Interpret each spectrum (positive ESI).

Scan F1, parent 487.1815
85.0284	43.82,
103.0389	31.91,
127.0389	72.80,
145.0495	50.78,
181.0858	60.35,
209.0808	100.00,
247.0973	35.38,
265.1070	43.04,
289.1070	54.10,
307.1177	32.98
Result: The ion is best explained as C22H31O12+. tR 160 s.
Assigned peaks: m/z 85.0284 C4H5O2+; m/z 103.0389 C4H7O3+; m/z 127.0389 C6H7O3+; m/z 145.0495 C6H9O4+; m/z 181.0858 C10H13O3+; m/z 209.0808 C11H13O4+; m/z 247.0973 C14H15O4+; m/z 265.1070 C14H17O5+; m/z 289.1070 C16H17O5+ (loss of C6H14O7); m/z 307.1177 C16H19O6+ (loss of C6H12O6)

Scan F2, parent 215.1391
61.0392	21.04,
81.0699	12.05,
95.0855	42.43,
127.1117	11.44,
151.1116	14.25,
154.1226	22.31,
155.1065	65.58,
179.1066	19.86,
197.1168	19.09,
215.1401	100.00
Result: Likely formula C10H18N2O3 ([M+H]+, ion C10H19N2O3+). tR 160 s.
Chance of each structure for C10H18N2O3 [M+H]+: Dethiobiotin, CC1NC(=O)NC1CCCCCC(=O)O 0.32; something else 0.68
Assigned peaks: m/z 81.0699 C6H9+ (loss of C4H10N2O3); m/z 95.0855 C7H11+ (loss of C3H8N2O3); m/z 127.1117 C8H15O+ (loss of C2H4N2O2); m/z 154.1226 C9H16NO+ (loss of CH3NO2); m/z 155.1065 C9H15O2+ (loss of CH4N2O); m/z 215.1401 C10H19N2O3+ (precursor)

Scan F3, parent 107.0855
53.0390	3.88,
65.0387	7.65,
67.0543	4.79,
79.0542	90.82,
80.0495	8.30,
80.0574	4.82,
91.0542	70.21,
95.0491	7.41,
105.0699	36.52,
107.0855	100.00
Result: Ion formula C8H11+; adduct and structure open. tR 162 s.
Assigned peaks: m/z 53.0390 C4H5+ (loss of C4H6); m/z 65.0387 C5H5+ (loss of C3H6); m/z 67.0543 C5H7+ (loss of C3H4); m/z 79.0542 C6H7+ (loss of C2H4); m/z 91.0542 C7H7+ (loss of CH4); m/z 107.0855 C8H11+ (precursor)

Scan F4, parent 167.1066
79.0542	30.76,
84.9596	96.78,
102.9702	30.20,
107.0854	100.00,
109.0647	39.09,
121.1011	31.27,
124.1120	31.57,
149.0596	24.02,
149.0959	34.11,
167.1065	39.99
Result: Ion formula C10H15O2+; adduct and structure open. tR 162 s.
Assigned peaks: m/z 79.0542 C6H7+ (loss of C4H8O2); m/z 107.0854 C8H11+ (loss of C2H4O2); m/z 109.0647 C7H9O+ (loss of C3H6O); m/z 121.1011 C9H13+ (loss of CH2O2); m/z 149.0959 C10H13O+ (loss of H2O); m/z 167.1065 C10H15O2+ (precursor)

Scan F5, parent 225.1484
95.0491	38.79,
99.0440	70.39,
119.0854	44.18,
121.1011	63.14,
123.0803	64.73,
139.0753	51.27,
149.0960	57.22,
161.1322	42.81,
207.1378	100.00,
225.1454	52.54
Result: Ion formula C13H21O3+; adduct and structure open. tR 164 s.
Assigned peaks: m/z 95.0491 C6H7O+ (loss of C7H14O2); m/z 99.0440 C5H7O2+ (loss of C8H14O); m/z 119.0854 C9H11+ (loss of C4H10O3); m/z 121.1011 C9H13+ (loss of C4H8O3); m/z 123.0803 C8H11O+ (loss of C5H10O2); m/z 139.0753 C8H11O2+ (loss of C5H10O); m/z 149.0960 C10H13O+ (loss of C3H8O2); m/z 161.1322 C12H17+ (loss of CH2O2 + H2O); m/z 207.1378 C13H19O2+ (loss of H2O)

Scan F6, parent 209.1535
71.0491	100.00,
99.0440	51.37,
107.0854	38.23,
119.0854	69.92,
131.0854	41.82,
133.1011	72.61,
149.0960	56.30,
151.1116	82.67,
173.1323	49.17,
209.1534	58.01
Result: Ion formula C13H21O2+; adduct and structure open. tR 165 s.
Assigned peaks: m/z 71.0491 C4H7O+ (loss of C9H14O); m/z 99.0440 C5H7O2+ (loss of C8H14); m/z 107.0854 C8H11+ (loss of C5H10O2); m/z 119.0854 C9H11+ (loss of C4H10O2); m/z 131.0854 C10H11+ (loss of C3H10O2); m/z 133.1011 C10H13+ (loss of C3H8O2); m/z 149.0960 C10H13O+ (loss of C3H8O); m/z 151.1116 C10H15O+ (loss of C3H6O); m/z 173.1323 C13H17+ (loss of 2 H2O); m/z 209.1534 C13H21O2+ (precursor)

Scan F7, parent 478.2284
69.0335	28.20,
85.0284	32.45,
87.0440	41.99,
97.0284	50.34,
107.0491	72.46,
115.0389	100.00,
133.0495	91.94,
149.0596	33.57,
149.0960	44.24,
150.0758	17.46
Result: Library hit: CC(CCc1ccc(O)cc1)OC1OC(COC2OCC(O)(CO)C2O)C(O)C(O)C1O; C21H32O11; [M+NH4]+. Stereochemistry is not determined. Belongs to Lipids and lipid-like molecules > Fatty Acyls. tR 165 s.
Assigned peaks: m/z 69.0335 C4H5O+; m/z 85.0284 C4H5O2+; m/z 87.0440 C4H7O2+; m/z 97.0284 C5H5O2+; m/z 107.0491 C7H7O+; m/z 115.0389 C5H7O3+; m/z 133.0495 C5H9O4+; m/z 149.0596 C9H9O2+; m/z 149.0960 C10H13O+; m/z 150.0758 C5H12NO4+

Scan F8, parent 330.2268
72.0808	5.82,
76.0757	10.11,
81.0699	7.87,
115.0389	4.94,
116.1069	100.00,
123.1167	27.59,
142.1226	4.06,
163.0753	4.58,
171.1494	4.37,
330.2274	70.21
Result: Likely formula C17H31NO5 ([M+H]+, ion C17H32NO5+). tR 167 s.
Chance of each structure for C17H31NO5 [M+H]+: COCCN1C(C)(C)CC(OC(=O)CCCC(=O)O)CC1(C)C (in silico) 0.09; COCCN1C(C)(C)CC(OC(=O)CCC(=O)OC)CC1(C)C (in silico) 0.06; something else 0.85
Assigned peaks: m/z 72.0808 C4H10N+; m/z 76.0757 C3H10NO+; m/z 81.0699 C6H9+; m/z 115.0389 C5H7O3+; m/z 116.1069 C6H14NO+; m/z 123.1167 C9H15+; m/z 142.1226 C8H16NO+ (loss of C9H16O4); m/z 163.0753 C10H11O2+ (loss of C7H21NO3); m/z 330.2274 C17H32NO5+ (precursor)

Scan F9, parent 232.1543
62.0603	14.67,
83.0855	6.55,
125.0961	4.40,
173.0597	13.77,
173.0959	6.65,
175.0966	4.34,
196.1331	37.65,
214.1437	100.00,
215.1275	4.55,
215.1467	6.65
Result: Ion formula C11H22NO4+; adduct and structure open. tR 167 s.
Assigned peaks: m/z 62.0603 C2H8NO+ (loss of C9H14O3); m/z 83.0855 C6H11+ (loss of C5H11NO4); m/z 125.0961 C8H13O+ (loss of C3H9NO3); m/z 175.0966 C8H15O4+ (loss of C3H7N); m/z 196.1331 C11H18NO2+ (loss of 2 H2O); m/z 214.1437 C11H20NO3+ (loss of H2O); m/z 215.1275 C11H19O4+ (loss of NH3)

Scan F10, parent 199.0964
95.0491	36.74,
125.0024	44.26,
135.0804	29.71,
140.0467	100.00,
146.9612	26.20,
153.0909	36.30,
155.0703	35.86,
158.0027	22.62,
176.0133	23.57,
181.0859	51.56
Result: Ion formula C10H15O4+; adduct and structure open. tR 167 s.
Assigned peaks: m/z 95.0491 C6H7O+ (loss of C4H8O3); m/z 135.0804 C9H11O+ (loss of CH2O2 + H2O); m/z 140.0467 C7H8O3+•; m/z 153.0909 C9H13O2+ (loss of CH2O2); m/z 155.0703 C8H11O3+ (loss of C2H4O); m/z 181.0859 C10H13O3+ (loss of H2O)

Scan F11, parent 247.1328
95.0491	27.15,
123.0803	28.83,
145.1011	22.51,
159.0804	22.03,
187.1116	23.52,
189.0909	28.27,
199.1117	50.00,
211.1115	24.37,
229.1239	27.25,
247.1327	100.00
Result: Ion formula C15H19O3+; adduct and structure open. tR 168 s.
Assigned peaks: m/z 95.0491 C6H7O+ (loss of C9H12O2); m/z 123.0803 C8H11O+ (loss of C7H8O2); m/z 145.1011 C11H13+ (loss of C4H6O3); m/z 159.0804 C11H11O+ (loss of C4H8O2); m/z 187.1116 C13H15O+ (loss of C2H4O2); m/z 189.0909 C12H13O2+ (loss of C3H6O); m/z 199.1117 C14H15O+ (loss of CH4O2); m/z 211.1115 C15H15O+ (loss of 2 H2O); m/z 247.1327 C15H19O3+ (precursor)

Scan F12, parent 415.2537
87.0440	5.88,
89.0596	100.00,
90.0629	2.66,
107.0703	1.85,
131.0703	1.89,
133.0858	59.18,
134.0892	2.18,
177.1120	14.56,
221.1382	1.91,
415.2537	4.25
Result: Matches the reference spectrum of Nonaethylene glycol. Formula C18H38O10, ion [M+H]+, structure C(COCCOCCO)OCCOCCOCCOCCOCCOCCO. Compound class: Organic oxygen compounds / Organooxygen compounds. tR 168 s.
Assigned peaks: m/z 87.0440 C4H7O2+; m/z 89.0596 C4H9O2+ from *CCOCCO; m/z 107.0703 C4H11O3+ from *OCCOCCO; m/z 131.0703 C6H11O3+; m/z 133.0858 C6H13O3+ from *CCOCCOCCO; m/z 177.1120 C8H17O4+ from *CCOCCOCCOCCO; m/z 221.1382 C10H21O5+ from *CCOCCOCCOCCOCCO; m/z 415.2537 C18H39O10+ (precursor)

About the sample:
Source given for the study: built environment
Acquired on: Q Exactive
Method: C18 positive ESI Q Exactive Plus
Setting: teaching building
Extract: 50% ethanol
Material: metal surface swab
Surface location: building_door_handle
Project: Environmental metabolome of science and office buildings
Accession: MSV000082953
